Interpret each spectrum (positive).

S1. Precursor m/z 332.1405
* 332.1396,100 (C17H19FN3O3+ precursor)
* 288.1500,52 (C16H19FN3O+ (loss of CO2))
* 245.1079,45
* 231.0562,15 (C12H8FN2O2+ (loss of C5H11NO))
* 205.0767,13
* 203.0608,12
* 204.0688,12
* 231.0919,9
* 314.1290,7 (C17H17FN3O2+ (loss of H2O))
* 268.1434,7 (C16H18N3O+ (loss of CHFO2))
* 189.0454,4 (C10H6FN2O+ (loss of C7H13NO2))
* 191.0609,4 (C10H8FN2O+ (loss of C7H11NO2))
* 70.0650,3 (C4H8N+)
* 217.0751,2 (C15H9N2+ (loss of C2H10FNO3))
* 229.0773,2
* 136.0558,2
* 286.1331,2
* 227.1038,2
* 219.0925,2
ID: Ion formula C17H19FN3O3+; adduct and structure open. Likely class: Quinolines and derivatives. Retention time: 217 s.

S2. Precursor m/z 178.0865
* 91.0541,100 (C7H7+ (loss of C3H5NO2))
* 60.0445,40 (C2H6NO+ (loss of C8H6O))
* 178.0859,9 (C10H12NO2+ precursor)
ID: Ion formula C10H12NO2+; adduct and structure open. Likely class: Benzene and substituted derivatives. Retention time: 206 s.

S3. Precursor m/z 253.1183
* 84.0806,100 (C5H10N+ (loss of C7H7NO4))
* 96.0442,59 (C5H6NO+ (loss of C7H11NO3))
* 166.0860,54 (C9H12NO2+ (loss of C3H5NO2))
* 82.0650,52 (C5H8N+ (loss of C7H9NO4))
* 128.0703,40 (C6H10NO2+ (loss of C6H7NO2))
* 253.1183,21 (C12H17N2O4+ precursor)
* 165.1019,17 (C9H13N2O+ (loss of C3H4O3))
* 211.1080,15 (C10H15N2O3+ (loss of C2H2O))
* 207.1120,13 (C11H15N2O2+ (loss of CH2O2))
* 81.0696,10 (C6H9+ (loss of C6H8N2O4))
* 124.0756,9 (C7H10NO+ (loss of C5H7NO3))
* 67.0542,9 (C5H7+ (loss of C7H10N2O4))
* 120.0807,8 (C8H10N+ (loss of C4H7NO4))
* 148.0751,8 (C9H10NO+ (loss of C3H7NO3))
* 107.0488,7 (C7H7O+ (loss of C5H10N2O3))
* 130.0861,7 (C6H12NO2+ (loss of C6H5NO2))
* 86.0598,7 (C4H8NO+ (loss of C8H9NO3))
* 70.0651,7 (C4H8N+ (loss of C8H9NO4))
* 79.0541,7 (C6H7+ (loss of C6H10N2O4))
* 148.1117,7 (C10H14N+ (loss of C2H3NO4))
* 137.1070,6 (C8H13N2+ (loss of C4H4O4))
* 53.0388,6 (C4H5+)
* 84.0443,6 (C4H6NO+ (loss of C8H11NO3))
* 91.0540,5 (C7H7+ (loss of C5H10N2O4))
* 121.0643,5 (C8H9O+ (loss of C4H8N2O3))
* 60.0444,5 (C2H6NO+ (loss of C10H11NO3))
* 85.0282,5 (C4H5O2+ (loss of C8H12N2O2))
* 93.0697,5 (C7H9+ (loss of C5H8N2O4))
* 122.0595,5 (C7H8NO+ (loss of C5H9NO3))
* 105.0695,5 (C8H9+ (loss of C4H8N2O4))
* 150.0910,4 (C9H12NO+ (loss of C3H5NO3))
* 85.0647,4 (C5H9O+ (loss of C7H8N2O3))
* 55.0542,4 (C4H7+ (loss of C8H10N2O4))
* 94.0648,4 (C6H8N+ (loss of C6H9NO4))
* 183.1124,4 (C9H15N2O2+ (loss of C3H2O2))
* 235.1077,4 (C12H15N2O3+ (loss of H2O))
ID: Ion formula C12H17N2O4+; adduct and structure open. Likely class: Carboxylic acids and derivatives. Retention time: 215 s.

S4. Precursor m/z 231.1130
* 158.0961,100 (C11H12N+ (loss of C2H3NO2))
* 72.0807,33
* 188.0703,26 (C11H10NO2+ (loss of C2H5N))
* 214.0858,23 (C13H12NO2+ (loss of NH3))
* 168.0806,21 (C12H10N+ (loss of CH5NO2))
* 231.1125,19 (C13H15N2O2+ precursor)
* 130.0649,18 (C9H8N+ indolylmethyl (quinolinium))
* 146.0598,16 (C9H8NO+ (loss of C4H7NO))
* 143.0728,12 (C10H9N+•)
* 86.0962,9
* 144.0806,9 (C10H10N+ (loss of C3H5NO2))
* 74.0235,8 (C2H4NO2+ (loss of C11H11N))
* 154.0649,8 (C11H8N+ (loss of C2H7NO2))
* 132.1016,7
* 118.0649,5 (C8H8N+ (loss of C5H7NO2))
* 55.0544,4
* 126.0913,3
ID: [M+H]+, C13H14N2O2, CC1NC(C(=O)O)Cc2c1[nH]c1ccccc21, Tetrahydroharman-3-carboxylic acid [level 2]. Compound class: Alkaloids and derivatives / Harmala alkaloids. Retention time: 216 s.

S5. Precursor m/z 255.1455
* 110.0711,100 (C5H8N3+ (loss of C6H11NO3))
* 255.1432,46 (C11H19N4O3+ precursor)
* 105.0333,37 (C7H5O+ (loss of C4H14N4O2))
* 84.0806,31 (C5H10N+ (loss of C6H9N3O3))
* 209.0959,29
* 209.1280,10
* 167.1173,9 (C9H15N2O+ (loss of C2H4N2O2))
* 156.0766,8 (C6H10N3O2+ (loss of C5H9NO))
* 82.0650,8 (C5H8N+ (loss of C6H11N3O3))
* 164.1065,7 (C10H14NO+ (loss of CH5N3O2))
* 150.0911,6 (C9H12NO+ (loss of C2H7N3O2))
* 237.1234,6
* 191.1175,5
* 177.0544,5
* 95.0490,4 (C6H7O+ (loss of C5H12N4O2))
* 134.0963,3
* 68.0494,3
* 126.0913,3
ID: Ion C11H19N4O3+, likely [M+H]+ of C11H18N4O3; structure open. Likely class: Carboxylic acids and derivatives. Retention time: 202 s.

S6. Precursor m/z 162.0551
* 162.0546,100 (C9H8NO2+ precursor)
* 116.0493,13 (C8H6N+ (loss of CH2O2))
* 144.0442,12 (C9H6NO+ (loss of H2O))
* 134.0597,11 (C8H8NO+ (loss of CO))
* 116.9719,3
* 120.0555,2
* 117.9795,2
* 89.0382,2 (C7H5+ (loss of C2H3NO2))
* 120.0805,2
* 106.0648,1 (C7H8N+ (loss of C2O2))
* 79.0541,1 (C6H7+ (loss of C3HNO2))
* 134.0954,1
* 54.9529,1
ID: Ion formula C9H8NO2+; adduct and structure open. Likely class: Quinolines and derivatives. Retention time: 215 s.

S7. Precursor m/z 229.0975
* 183.0914,100 (C12H11N2+ (loss of CH2O2))
* 229.0967,72 (C13H13N2O2+ precursor)
* 70.0651,22 (C4H8N+ (loss of C9H5NO2))
* 211.0862,5 (C13H11N2O+ (loss of H2O))
* 142.0651,3
ID: Tentative composition C13H13N2O2+. Retention time: 212 s.
Ranked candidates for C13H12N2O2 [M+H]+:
CC1=NC(C(=O)O)Cc2c1[nH]c1ccccc21, p=0.32
not listed, p=0.68

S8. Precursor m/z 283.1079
* 188.0703,100 (C11H10NO2+ (loss of C5H5NO))
* 146.0598,86 (C9H8NO+ (loss of C7H7NO2))
* 84.0807,43
* 118.0650,40 (C8H8N+ (loss of C8H7NO3))
* 144.0806,23 (C10H10N+ (loss of C6H5NO3))
* 283.1047,22 (C16H15N2O3+ precursor)
* 194.0632,22
* 178.1222,17
* 96.0442,15 (C5H6NO+ (loss of C11H9NO2))
* 82.0651,13 (C5H8N+)
* 170.0600,8 (C11H8NO+ (loss of C5H7NO2))
* 195.1130,7
* 237.1584,6
* 195.1485,6
* 178.0855,6 (C10H12NO2+ (loss of C6H3NO))
* 70.0651,4 (C4H8N+)
* 134.0964,4
* 237.1229,4
* 143.0730,4
* 126.0911,4
* 265.0970,4
* 219.0913,3
* 140.0704,3
* 67.0542,3
* 150.0913,3
ID: Ion formula C16H15N2O3+; adduct and structure open. Retention time: 217 s.

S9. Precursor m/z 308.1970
* 308.1962,100 (C16H26N3O3+ precursor)
* 84.0806,44 (C5H10N+)
* 137.1069,25 (C8H13N2+ (loss of C8H13NO3))
* 86.0961,18 (C5H12N+)
* 221.1639,11 (C13H21N2O+ (loss of C3H5NO2))
* 264.2072,11 (C15H26N3O+ (loss of CO2))
* 70.0650,10 (C4H8N+)
* 120.0806,10 (C8H10N+ (loss of C8H16N2O3))
* 130.0863,7 (C6H12NO2+ (loss of C10H14N2O))
* 72.0808,7 (C4H10N+)
* 266.1859,7 (C14H24N3O2+ (loss of C2H2O))
* 136.1116,6 (C9H14N+ (loss of C7H12N2O3))
* 205.1696,6 (C13H21N2+ (loss of C3H5NO3))
* 220.1803,5 (C13H22N3+ (loss of C3H4O3))
* 239.0217,5
* 85.0646,4 (C5H9O+)
* 67.0541,4 (C5H7+)
* 262.1902,4 (C15H24N3O+ (loss of CH2O2))
* 130.0496,4 (C5H8NO3+ (loss of C11H18N2))
* 257.0329,4
* 60.0445,3 (C2H6NO+)
* 136.0996,3
* 126.0912,3 (C7H12NO+ (loss of C9H14N2O2))
* 163.1224,3 (C10H15N2+ (loss of C6H11NO3))
* 95.0603,3 (C5H7N2+)
* 290.1479,3
* 114.0660,2 (C4H8N3O+ (loss of C12H18O2))
* 56.0495,2 (C3H6N+)
* 84.0441,2 (C4H6NO+)
* 85.0841,2
* 203.1543,2 (C13H19N2+ (loss of C3H7NO3))
* 115.0863,2 (C5H11N2O+ (loss of C11H15NO2))
* 69.0699,2 (C5H9+)
* 55.0544,2 (C4H7+)
* 74.0235,2 (C2H4NO2+)
* 291.1696,2 (C16H23N2O3+ (loss of NH3))
ID: Tentative composition C16H26N3O3+. Retention time: 199 s.

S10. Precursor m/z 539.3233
* 539.3220,100 (C30H43N4O5+ precursor)
* 147.0438,66 (C9H7O2+)
* 191.0698,63 (C11H11O3+)
* 112.1118,43 (C7H14N+)
* 129.1384,31 (C7H17N2+)
* 84.0806,25 (C5H10N+)
* 248.1275,22 (C14H18NO3+)
* 70.0650,17 (C4H8N+)
* 119.0490,13 (C8H7O+)
* 163.0752,11 (C10H11O2+)
* 155.1176,11 (C8H15N2O+)
* 319.2001,8 (C18H27N2O3+)
* 86.0961,8 (C5H12N+)
* 72.0806,8 (C4H10N+)
* 151.0753,8 (C9H11O2+)
* 204.1013,7 (C12H14NO2+)
* 98.0961,7 (C6H12N+)
* 110.0714,7 (C5H8N3+)
* 247.1442,6 (C14H19N2O2+)
* 360.2280,5 (C20H30N3O3+ (loss of C10H13NO2))
* 91.0540,5 (C7H7+)
* 59.9247,4
* 375.2377,4 (C20H31N4O3+ (loss of C10H12O2))
* 393.2852,3 (C21H37N4O3+ (loss of C9H6O2))
* 58.0652,3 (C3H8N+)
* 275.1749,3 (C16H23N2O2+)
* 100.0755,3 (C5H10NO+)
* 229.2012,3 (C11H25N4O+)
* 116.0703,3 (C5H10NO2+)
* 148.0517,3
* 120.0807,3
* 113.0708,3
* 84.0444,2
* 59.9214,2
* 129.1023,2
ID: Ion C30H43N4O5+, likely [M+H]+ of C30H42N4O5; structure open. Retention time: 214 s.

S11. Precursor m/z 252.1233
* 86.0599,100 (C4H8NO+ (loss of C9H10O3))
* 107.0490,60 (C7H7O+ (loss of C6H11NO3))
* 104.0705,12 (C4H10NO2+ (loss of C9H8O2))
* 87.0439,11 (C4H7O2+ (loss of C9H11NO2))
* 252.1199,10 (C13H18NO4+ precursor)
* 121.0646,5 (C8H9O+ (loss of C5H9NO3))
* 206.1178,4 (C12H16NO2+ (loss of CH2O2))
* 146.0960,3
* 70.0650,3
ID: Ion C13H18NO4+, likely [M+H]+ of C13H17NO4; structure open. Likely class: Carboxylic acids and derivatives. Retention time: 211 s.
Ranked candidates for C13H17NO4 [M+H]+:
O=C(O)CCCNC(=O)CCc1ccc(O)cc1 (in silico), p=0.21
not listed, p=0.79

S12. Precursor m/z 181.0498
* 135.0439,100 (C8H7O2+ (loss of CH2O2))
* 107.0490,88 (C7H7O+ (loss of C2H2O3))
* 79.0541,28 (C6H7+ (loss of C3H2O4))
* 111.0440,11 (C6H7O2+ (loss of C3H2O2))
* 139.0388,9 (C7H7O3+ (loss of C2H2O))
* 95.0491,6 (C6H7O+ (loss of C3H2O3))
* 121.0842,5
* 153.0545,4 (C8H9O3+ (loss of CO))
* 83.0490,4
* 105.0445,4
* 163.0384,3 (C9H7O3+ (loss of H2O))
ID: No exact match. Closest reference: Tropic acid, O=C(O)C(CO)c1ccccc1 ([M+H-H2O]+ 149.0597), shifted by +31.9898 (+O2). Ion formula C9H9O4+. Suggests two more oxygens. The formula is firmer than the structure. Retention time: 196 s.

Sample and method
Species: Mus musculus
MS platform: Q Exactive
Study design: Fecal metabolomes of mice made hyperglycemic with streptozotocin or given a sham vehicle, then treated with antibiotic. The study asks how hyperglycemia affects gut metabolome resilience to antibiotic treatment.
Material: feces
Strain: C57BL/6J
Method: Q Exactive
Data set: Hyperglycemic Gut Antibiotic Resilience
